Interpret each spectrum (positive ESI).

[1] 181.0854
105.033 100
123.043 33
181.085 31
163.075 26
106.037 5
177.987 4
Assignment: The ion is C10H13O3+. Class: Benzene and substituted derivatives. Observed at 3.4 min.
Peaks: 105.033 C7H5O+ (C3H8O2 lost); 123.043 C7H7O2+ (C3H6O lost); 163.075 C10H11O2+ (H2O lost); 181.085 C10H13O3+ precursor

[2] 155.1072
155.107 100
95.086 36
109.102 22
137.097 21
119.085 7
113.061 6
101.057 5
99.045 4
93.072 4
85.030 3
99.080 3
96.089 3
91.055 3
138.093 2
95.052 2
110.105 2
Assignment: The ion is C9H15O2+. Observed at 3.5 min.
Peaks: 85.030 C4H5O2+ (C5H10 lost); 91.055 C7H7+ (C2H8O2 lost); 95.086 C7H11+ (C2H4O2 lost); 99.045 C5H7O2+ (C4H8 lost); 99.080 C6H11O+ (C3H4O lost); 109.102 C8H13+ (CH2O2 lost); 113.061 C6H9O2+ (C3H6 lost); 119.085 C9H11+ (2 H2O lost); 137.097 C9H13O+ (H2O lost); 155.107 C9H15O2+ precursor

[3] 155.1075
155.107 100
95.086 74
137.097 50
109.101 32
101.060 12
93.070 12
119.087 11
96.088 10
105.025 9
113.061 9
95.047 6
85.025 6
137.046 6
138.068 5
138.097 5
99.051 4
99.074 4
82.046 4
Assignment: The ion is C9H15O2+. May be an in-source fragment. Observed at 3.6 min.
Peaks: 93.070 C7H9+ (C2H6O2 lost); 95.086 C7H11+ (C2H4O2 lost); 101.060 C5H9O2+ (C4H6 lost); 109.101 C8H13+ (CH2O2 lost); 113.061 C6H9O2+ (C3H6 lost); 119.087 C9H11+ (2 H2O lost); 137.097 C9H13O+ (H2O lost); 155.107 C9H15O2+ precursor

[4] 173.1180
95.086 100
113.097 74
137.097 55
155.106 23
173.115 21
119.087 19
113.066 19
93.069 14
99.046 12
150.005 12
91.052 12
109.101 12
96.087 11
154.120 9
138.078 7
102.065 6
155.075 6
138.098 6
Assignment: C9H17O3+; most likely C9H16O3 as [M+H]+. No structure assigned. Observed at 3.6 min.
Peaks: 93.069 C7H9+ (C2H8O3 lost); 95.086 C7H11+ (C2H6O3 lost); 109.101 C8H13+ (CH2O2 + H2O lost); 113.097 C7H13O+ (C2H4O2 lost); 119.087 C9H11+ (3 H2O lost); 137.097 C9H13O+ (2 H2O lost); 155.106 C9H15O2+ (H2O lost)

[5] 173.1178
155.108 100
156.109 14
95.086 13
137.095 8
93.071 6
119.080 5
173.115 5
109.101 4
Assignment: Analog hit: delta-Decalactone | CCCCCC1CCCC(=O)O1 | [M+H]+ | delta +1.9793 | +O -CH2. Formula C9H16O3, [M+H]+. Treat the relationship as a lead only. Observed at 3.7 min.
Peaks: 93.071 C7H9+ (C2H8O3 lost); 95.086 C7H11+ (C2H6O3 lost); 109.101 C8H13+ (CH2O2 + H2O lost); 137.095 C9H13O+ (2 H2O lost); 155.108 C9H15O2+ (H2O lost); 173.115 C9H17O3+ precursor

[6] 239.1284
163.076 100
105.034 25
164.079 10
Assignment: C13H19O4+; most likely C13H18O4 as [M+H]+. No structure assigned. Class: Benzene and substituted derivatives. Observed at 4.0 min.
Structure candidates for C13H18O4 [M+H]+, most likely first: 1-(2-hydroxypropoxy)propan-2-yl benzoate, CC(O)COCC(C)OC(=O)c1ccccc1 0.30; 3-(3-hydroxypropoxy)propyl benzoate, O=C(OCCCOCCCO)c1ccccc1 0.12; 2-(2-hydroxypropoxy)propyl benzoate, CC(O)COC(C)COC(=O)c1ccccc1 0.06; 1-(1-hydroxypropan-2-yloxy)propan-2-yl benzoate, CC(CO)OCC(C)OC(=O)c1ccccc1 0.06; 2-(1-hydroxypropan-2-yloxy)propyl benzoate, CC(CO)OC(C)COC(=O)c1ccccc1 0.03; not listed 0.43
Peaks: 105.034 C7H5O+; 163.076 C10H11O2+ (C3H8O2 lost)

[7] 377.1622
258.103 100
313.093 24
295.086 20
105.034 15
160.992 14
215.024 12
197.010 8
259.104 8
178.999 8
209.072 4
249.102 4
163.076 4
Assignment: No confident match or formula. Observed at 4.0 min.

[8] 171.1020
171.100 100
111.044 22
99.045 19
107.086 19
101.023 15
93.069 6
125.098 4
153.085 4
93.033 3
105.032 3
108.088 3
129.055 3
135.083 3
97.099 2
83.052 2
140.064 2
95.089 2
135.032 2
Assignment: C9H15O3+; most likely C9H14O3 as [M+H]+. No structure assigned. Observed at 4.0 min.
Peaks: 93.033 C6H5O+ (C3H10O2 lost); 93.069 C7H9+ (C2H6O3 lost); 99.045 C5H7O2+ (C4H8O lost); 101.023 C4H5O3+ (C5H10 lost); 107.086 C8H11+ (CH2O2 + H2O lost); 111.044 C6H7O2+ (C3H8O lost); 125.098 C8H13O+ (CH2O2 lost); 129.055 C6H9O3+ (C3H6 lost); 171.100 C9H15O3+ precursor

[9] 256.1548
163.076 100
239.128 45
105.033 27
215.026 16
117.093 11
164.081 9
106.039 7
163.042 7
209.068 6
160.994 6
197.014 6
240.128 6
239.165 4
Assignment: C13H22NO4+; most likely C13H18O4 as [M+NH4]+. No structure assigned. Class: Benzene and substituted derivatives. Observed at 4.1 min.
Structure candidates for C13H18O4 [M+NH4]+, most likely first: 1-(2-hydroxypropoxy)propan-2-yl benzoate, CC(O)COCC(C)OC(=O)c1ccccc1 0.28; 1-(1-hydroxypropan-2-yloxy)propan-2-yl benzoate, CC(CO)OCC(C)OC(=O)c1ccccc1 0.09; 2-(2-hydroxypropoxy)propyl benzoate, CC(O)COC(C)COC(=O)c1ccccc1 0.07; 2-(1-hydroxypropan-2-yloxy)propyl benzoate, CC(CO)OC(C)COC(=O)c1ccccc1 0.03; not listed 0.53
Peaks: 105.033 C7H5O+; 163.076 C10H11O2+ (C3H11NO2 lost); 239.128 C13H19O4+ (NH3 lost)

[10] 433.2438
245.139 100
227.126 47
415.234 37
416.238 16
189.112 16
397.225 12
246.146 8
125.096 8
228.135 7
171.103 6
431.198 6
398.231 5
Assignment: Best ion formula, uncertain: C21H37O9+. Observed at 4.3 min.
Peaks: 125.096 C8H13O+; 171.103 C9H15O3+; 189.112 C9H17O4+; 227.126 C12H19O4+; 245.139 C12H21O5+; 397.225 C21H33O7+ (2 H2O lost); 415.234 C21H35O8+ (H2O lost)

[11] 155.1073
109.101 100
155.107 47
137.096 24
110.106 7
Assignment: The ion is C9H15O2+. Observed at 4.3 min.
Peaks: 109.101 C8H13+ (CH2O2 lost); 137.096 C9H13O+ (H2O lost); 155.107 C9H15O2+ precursor

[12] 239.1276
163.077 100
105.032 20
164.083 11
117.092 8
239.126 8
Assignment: C13H19O4+; most likely C13H18O4 as [M+H]+. No structure assigned. Class: Benzene and substituted derivatives. Observed at 4.6 min.
Structure candidates for C13H18O4 [M+H]+, most likely first: 1-(2-hydroxypropoxy)propan-2-yl benzoate, CC(O)COCC(C)OC(=O)c1ccccc1 0.30; 3-(3-hydroxypropoxy)propyl benzoate, O=C(OCCCOCCCO)c1ccccc1 0.12; 2-(2-hydroxypropoxy)propyl benzoate, CC(O)COC(C)COC(=O)c1ccccc1 0.06; 1-(1-hydroxypropan-2-yloxy)propan-2-yl benzoate, CC(CO)OCC(C)OC(=O)c1ccccc1 0.06; 2-(1-hydroxypropan-2-yloxy)propyl benzoate, CC(CO)OC(C)COC(=O)c1ccccc1 0.03; not listed 0.43
Peaks: 105.032 C7H5O+; 117.092 C6H13O2+; 163.077 C10H11O2+ (C3H8O2 lost); 239.126 C13H19O4+ precursor

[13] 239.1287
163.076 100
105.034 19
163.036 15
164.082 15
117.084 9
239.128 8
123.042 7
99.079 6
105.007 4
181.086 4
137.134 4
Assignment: C13H19O4+; most likely C13H18O4 as [M+H]+. No structure assigned. Class: Benzene and substituted derivatives. Observed at 5.8 min.
Structure candidates for C13H18O4 [M+H]+, most likely first: 1-(2-hydroxypropoxy)propan-2-yl benzoate, CC(O)COCC(C)OC(=O)c1ccccc1 0.30; 3-(3-hydroxypropoxy)propyl benzoate, O=C(OCCCOCCCO)c1ccccc1 0.12; 2-(2-hydroxypropoxy)propyl benzoate, CC(O)COC(C)COC(=O)c1ccccc1 0.06; 1-(1-hydroxypropan-2-yloxy)propan-2-yl benzoate, CC(CO)OCC(C)OC(=O)c1ccccc1 0.06; 2-(1-hydroxypropan-2-yloxy)propyl benzoate, CC(CO)OC(C)COC(=O)c1ccccc1 0.03; not listed 0.43
Peaks: 99.079 C6H11O+; 105.034 C7H5O+; 137.134 C10H17+; 163.076 C10H11O2+ (C3H8O2 lost); 181.086 C10H13O3+ (C3H6O lost); 239.128 C13H19O4+ precursor

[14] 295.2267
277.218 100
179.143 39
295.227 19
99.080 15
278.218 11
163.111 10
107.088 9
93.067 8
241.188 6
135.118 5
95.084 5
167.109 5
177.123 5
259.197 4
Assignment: C18H31O3+; most likely C18H30O3 as [M+H]+. No structure assigned. Class: Fatty Acyls. Observed at 6.1 min.
Peaks: 95.084 C7H11+; 99.080 C6H11O+; 135.118 C10H15+; 163.111 C11H15O+; 179.143 C12H19O+; 277.218 C18H29O2+ (H2O lost); 295.227 C18H31O3+ precursor

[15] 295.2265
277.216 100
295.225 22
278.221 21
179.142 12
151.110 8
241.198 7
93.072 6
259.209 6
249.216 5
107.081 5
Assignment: C18H31O3+; most likely C18H30O3 as [M+H]+. No structure assigned. Observed at 6.1 min.
Peaks: 179.142 C12H19O+; 277.216 C18H29O2+ (H2O lost); 295.225 C18H31O3+ precursor

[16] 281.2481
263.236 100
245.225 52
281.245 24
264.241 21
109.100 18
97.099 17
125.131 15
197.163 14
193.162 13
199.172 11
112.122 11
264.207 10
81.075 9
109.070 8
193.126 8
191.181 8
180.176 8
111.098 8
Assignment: The ion is C18H33O2+. Observed at 6.2 min.
Peaks: 109.100 C8H13+; 125.131 C9H17+; 191.181 C14H23+ (C4H10O2 lost); 245.225 C18H29+ (2 H2O lost); 263.236 C18H31O+ (H2O lost); 281.245 C18H33O2+ precursor

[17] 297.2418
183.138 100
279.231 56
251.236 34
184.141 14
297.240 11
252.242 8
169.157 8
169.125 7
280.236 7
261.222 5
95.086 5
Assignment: C18H33O3+; most likely C18H32O3 as [M+H]+. No structure assigned. Observed at 6.4 min.
Peaks: 95.086 C7H11+; 169.157 C11H21O+; 183.138 C11H19O2+; 251.236 C17H31O+ (CH2O2 lost); 261.222 C18H29O+ (2 H2O lost); 279.231 C18H31O2+ (H2O lost); 297.240 C18H33O3+ precursor

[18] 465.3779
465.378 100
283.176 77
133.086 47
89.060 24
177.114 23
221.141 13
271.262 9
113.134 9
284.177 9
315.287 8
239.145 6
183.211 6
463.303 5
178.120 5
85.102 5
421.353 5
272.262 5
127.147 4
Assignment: C25H53O7+; most likely C25H52O7 as [M+H]+. No structure assigned. Observed at 6.6 min.
Structure candidates for C25H52O7 [M+H]+, most likely first: CCCCCCCCCCCCCOCCOCCOCCOCCOCCOCCO 0.34; CC(C)CCCCCCCCCCOCCOCCOCCOCCOCCOCCO 0.13; not listed 0.53
Peaks: 85.102 C6H13+; 113.134 C8H17+; 127.147 C9H19+; 183.211 C13H27+; 271.262 C17H35O2+; 283.176 C12H27O7+; 315.287 C19H39O3+; 421.353 C23H49O6+ (C2H4O lost); 465.378 C25H53O7+ precursor

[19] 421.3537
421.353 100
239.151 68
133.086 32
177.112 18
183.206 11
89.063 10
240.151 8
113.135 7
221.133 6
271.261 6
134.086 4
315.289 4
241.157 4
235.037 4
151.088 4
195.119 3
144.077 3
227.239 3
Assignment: C23H49O6+; most likely C23H48O6 as [M+H]+. No structure assigned. Class: Organooxygen compounds. Observed at 6.7 min.
Structure candidates for C23H48O6 [M+H]+, most likely first: 2-[2-[2-[2-(2-tridecoxyethoxy)ethoxy]ethoxy]ethoxy]ethanol, CCCCCCCCCCCCCOCCOCCOCCOCCOCCO 0.46; CC(C)CC(C)CC(C)CC(C)COCCOCCOCCOCCOCCO 0.04; CC(C)CC(C)CCCC(C)CCOCCOCCOCCOCCOCCO 0.03; not listed 0.47
Peaks: 227.239 C15H31O+; 239.151 C10H23O6+; 271.261 C17H35O2+; 315.289 C19H39O3+; 421.353 C23H49O6+ precursor

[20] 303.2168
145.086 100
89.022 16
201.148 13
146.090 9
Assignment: C16H31O5+; most likely C16H30O5 as [M+H]+. No structure assigned. Class: Fatty Acyls. Observed at 6.8 min.
Structure candidates for C16H30O5 [M+H]+, most likely first: dibutyl 2-butoxybutanedioate, CCCCOC(=O)CC(OCCCC)C(=O)OCCCC 0.50; bis(2-methylpropyl) 2-(2-methylpropoxy)butanedioate, CC(C)COC(=O)CC(OCC(C)C)C(=O)OCC(C)C 0.15; not listed 0.35
Peaks: 89.022 C3H5O3+; 145.086 C7H13O3+; 201.148 C11H21O3+

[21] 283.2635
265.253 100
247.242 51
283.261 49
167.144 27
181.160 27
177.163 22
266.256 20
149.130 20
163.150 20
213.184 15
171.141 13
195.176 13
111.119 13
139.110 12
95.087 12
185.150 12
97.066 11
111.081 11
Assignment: The ion is C18H35O2+. Observed at 7.7 min.
Peaks: 95.087 C7H11+; 97.066 C6H9O+; 111.081 C7H11O+; 139.110 C9H15O+; 167.144 C11H19O+; 181.160 C12H21O+; 195.176 C13H23O+ (C5H12O lost); 213.184 C13H25O2+ (C5H10 lost); 247.242 C18H31+ (2 H2O lost); 265.253 C18H33O+ (H2O lost); 283.261 C18H35O2+ precursor

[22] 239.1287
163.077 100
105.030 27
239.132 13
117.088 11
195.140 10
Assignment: C13H19O4+; most likely C13H18O4 as [M+H]+. No structure assigned. Class: Benzene and substituted derivatives. Observed at 7.8 min.
Peaks: 163.077 C10H11O2+ (C3H8O2 lost); 195.140 C12H19O2+ (CO2 lost)

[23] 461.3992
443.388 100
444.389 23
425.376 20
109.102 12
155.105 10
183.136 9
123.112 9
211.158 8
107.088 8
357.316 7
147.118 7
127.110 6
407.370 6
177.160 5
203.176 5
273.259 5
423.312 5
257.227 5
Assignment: C30H53O3+; most likely C30H52O3 as [M+H]+. No structure assigned. Observed at 8.5 min.
Peaks: 109.102 C8H13+; 147.118 C11H15+; 155.105 C9H15O2+; 183.136 C11H19O2+; 257.227 C19H29+; 273.259 C20H33+; 357.316 C25H41O+; 407.370 C30H47+ (3 H2O lost); 425.376 C30H49O+ (2 H2O lost); 443.388 C30H51O2+ (H2O lost)

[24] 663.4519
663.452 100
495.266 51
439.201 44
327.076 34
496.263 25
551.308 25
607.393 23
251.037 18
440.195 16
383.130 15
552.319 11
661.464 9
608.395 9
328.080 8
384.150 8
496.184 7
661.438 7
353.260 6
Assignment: The ion is C42H64O4P+. Class: Organic phosphoric acids and derivatives. Observed at 8.7 min.
Structure candidates for C42H63O4P [M+H]+, most likely first: Tris(2,4-di-tert-butylphenyl)phosphate, CC(C)(C)c1ccc(OP(=O)(Oc2ccc(C(C)(C)C)cc2C(C)(C)C)Oc2ccc(C(C)(C)C)cc2C(C)(C)C)c(C(C)(C)C)c1 0.20; not listed 0.80
Peaks: 327.076 C18H16O4P+; 439.201 C26H32O4P+; 495.266 C30H40O4P+; 607.393 C38H56O4P+ (C4H8 lost); 663.452 C42H64O4P+ precursor

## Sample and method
Sample origin: Homo sapiens
Acquired on: maXis
Method: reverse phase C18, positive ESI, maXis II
Treatment: decomposition of donor body outdoors
Extract: 80% methanol
Material: skin swab
Clinical group: deceased
Title: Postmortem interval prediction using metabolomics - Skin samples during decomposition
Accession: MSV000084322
